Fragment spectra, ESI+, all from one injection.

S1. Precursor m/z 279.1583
95.0773, 30 | 112.9905, 28 | 121.0296, 102 | 133.0639, 31 | 136.9306, 28 | 138.9407, 33 | 149.0231, 999 [C8H5O3+ (C8H18O lost)] | 150.0266, 159 | 167.0297, 66 | 172.9705, 31 | 180.9882, 25 | 189.0734, 27 | 190.9589, 63 | 203.0878, 34 | 210.9685, 31 | 262.2607, 24
Interpretation: C16H23O4+; most likely C16H22O4 as [M+H]+. No structure assigned. Estimated probability 0.90. It comes off at 7.3 min.
Ranked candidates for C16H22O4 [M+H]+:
Diisobutyl phthalate, CC(C)COC(=O)c1ccccc1C(=O)OCC(C)C: 0.19
di-sec-butyl phthalate, CCC(C)OC(=O)c1ccccc1C(=O)OC(C)CC: 0.06
Dibutyl phthalate, CCCCOC(=O)c1ccccc1C(=O)OCCCC: 0.04
other: 0.71

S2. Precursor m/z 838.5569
120.9698, 76 | 184.0723, 567 | 229.9741, 76 | 265.2504, 103 | 297.2760, 78 | 402.3061, 83 | 575.4880, 97 [C33H67O7+] | 577.5150, 225 | 603.5500, 81 [C43H71O+] | 605.5364, 103 [C38H71NO4+•] | 649.4928, 98 [C39H70O5P+ (C7H11NO5 lost)] | 651.5492, 184 | 652.5391, 115 | 653.5469, 332 | 654.5432, 91 | 655.5588, 999 | 656.5736, 170 | 762.4609, 74 | 777.5839, 114 | 778.6297, 99 | 835.6479, 116 | 836.6781, 76
Interpretation: Fragments are those of a phosphatidylserine. Mass fits PS 40:5, C46H80NO10P, as [M+H]+. It comes off at 7.9 min.

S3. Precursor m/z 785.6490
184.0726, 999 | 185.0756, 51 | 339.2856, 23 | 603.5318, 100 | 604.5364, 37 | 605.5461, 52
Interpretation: [M+H]+ of SM 40:2;O2, C45H89N2O6P (rule-based lipid annotation). It comes off at 8.3 min.

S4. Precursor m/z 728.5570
95.0874, 30 | 109.1001, 43 [C8H13+] | 121.1022, 31 | 123.1146, 35 | 135.1198, 54 | 175.1471, 44 [C13H19+] | 184.0737, 465 | 205.1922, 31 | 307.3001, 55 | 308.2904, 53 | 313.2674, 35 | 337.2750, 162 [C24H35N+•] | 338.2729, 47 | 339.2878, 999 [C21H39O3+] | 340.2901, 185 | 363.2834, 34 | 390.2766, 102 [C20H41NO4P+] | 392.2915, 101 [C20H43NO4P+] | 587.5470, 68 | 588.5355, 56 [C38H70NO3+ (C3H9O4P lost)] | 589.5522, 96 [C39H73O3+ (C2H6NO4P lost)] | 682.4874, 31
Interpretation: C41H79NO7P+; most likely C41H78NO7P as [M+H]+. No structure assigned. Estimated probability 0.93. It comes off at 8.9 min.

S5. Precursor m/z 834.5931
184.0727, 391 | 224.2371, 41 [C15H30N+] | 236.2372, 797 [C16H30N+] | 237.2413, 114 | 252.2650, 81 | 254.2476, 149 [C16H32NO+] | 264.2682, 776 [C18H34N+] | 265.2713, 152 | 266.2764, 43 | 282.2792, 99 [C18H36NO+] | 361.2784, 39 | 462.4665, 91 [C31H60NO+] | 474.4655, 251 [C32H60NO+] | 475.4709, 61 | 476.4784, 70 | 492.4765, 999 [C32H62NO2+] | 493.4801, 331 | 494.4802, 72 | 652.6016, 52 | 816.5849, 220 | 817.5809, 74 | 818.5988, 35
Interpretation: Formula only (level 4): C44H83NO13, [M+H]+. It comes off at 9.7 min.

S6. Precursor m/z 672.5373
95.0825, 64 | 138.0521, 41 | 140.0685, 41 | 177.1143, 61 | 184.0738, 999 | 228.2339, 41 | 229.2379, 43 | 236.2343, 243 | 237.1119, 43 [C13H17O4+] | 254.2518, 47 | 255.1164, 52 | 255.1638, 50 | 264.2679, 433 [C18H34N+] | 265.2664, 87 | 282.2751, 93 | 313.2718, 47 | 476.4853, 51 | 492.4735, 56 | 493.4751, 68 [C36H61+ (C2H13NO8 lost)] | 583.4790, 44 | 654.5033, 46 | 669.4432, 66
Interpretation: Level 3: HexCer 18:1;O2/14:0 | C38H73NO8 | [M+H]+. It comes off at 10.1 min.

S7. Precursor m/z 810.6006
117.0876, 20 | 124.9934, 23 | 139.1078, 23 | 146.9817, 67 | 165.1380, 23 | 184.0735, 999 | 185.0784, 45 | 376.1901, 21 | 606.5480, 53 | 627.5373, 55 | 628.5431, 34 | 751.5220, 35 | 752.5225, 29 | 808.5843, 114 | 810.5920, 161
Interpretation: Lipid PC 38:4 (C46H84NO8P, [M+H]+); chains and positions are not fixed. Estimated probability 0.91. It comes off at 11.0 min.

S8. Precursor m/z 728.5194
121.1003, 84 [C9H13+] | 146.9809, 595 | 151.1530, 90 | 184.0717, 999 | 265.2437, 64 | 337.2737, 599 [C21H37O3+] | 338.2763, 152 | 339.2877, 441 [C21H39O3+] | 340.2922, 83 | 392.2880, 267 | 523.4633, 181 | 542.4865, 67 | 544.5014, 71 | 545.4487, 309 | 546.4622, 99 [C31H65NO4P+ (C9H10O4 lost)] | 663.4940, 67 [C36H72O8P+ (C4H3N lost)] | 666.4847, 71 [C38H69NO6P+ (C2H6O2 lost)] | 666.5120, 84 | 669.4421, 151 | 670.4371, 74 | 671.4533, 64 | 728.5169, 389 [precursor]
Interpretation: The ion is C40H75NO8P+. Class: Glycerophospholipids. Estimated probability 0.91. It comes off at 12.3 min.

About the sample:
Organism or sample type: Homo sapiens
Acquired on: maXis
Run details: method: Bruker maXis Impact II, C18 reversed-phase LC-MS/MS; extract: ethyl acetate and methanol; clinical group: cystic fibrosis; material: sputum
Dataset: Longitudinal CF Sputum Samples
Keywords: Cystic Fibrosis
